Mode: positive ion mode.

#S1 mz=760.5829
**Weak [up to 5%]** 110.882 136.031 185.075 237.133 409.243 476.349 [C25H51NO5P+] 484.492 486.265 514.229 516.269 555.278 727.120
**Medium [5 to 25%]** 104.110 125.014 134.074 169.188 233.161 264.274 366.298 393.177 421.237 437.182 523.384 544.337 643.218 758.607 760.584 [C42H83NO8P+ precursor]
**Strong [over 25%]** 184.072
Interpretation: The ion is C42H83NO8P+. Likely class: Glycerophospholipids. (p = 0.94). RT 7.0 min.

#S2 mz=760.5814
**Weak [up to 5%]** 176.064 232.054 294.942 374.960 758.597
**Medium [5 to 25%]** 93.071 104.109 125.001 [C2H6O4P+] 135.005 158.967 185.079 216.929 226.953 242.929 273.843 320.859 341.184 352.900 363.904 420.913 430.907 505.770 553.786 555.509 563.861 577.523 594.607
**Strong [over 25%]** 184.073
Interpretation: Lipid PC 34:1 (C42H82NO8P, [M+H]+); chains and positions are not fixed. (p = 1.00). RT 13.1 min.

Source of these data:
Sample origin: Homo sapiens
Mass spectrometer: maXis
Run details: material: sputum; method: maXis; clinical group: cystic fibrosis
Title: Drug Metabolism Demo Data
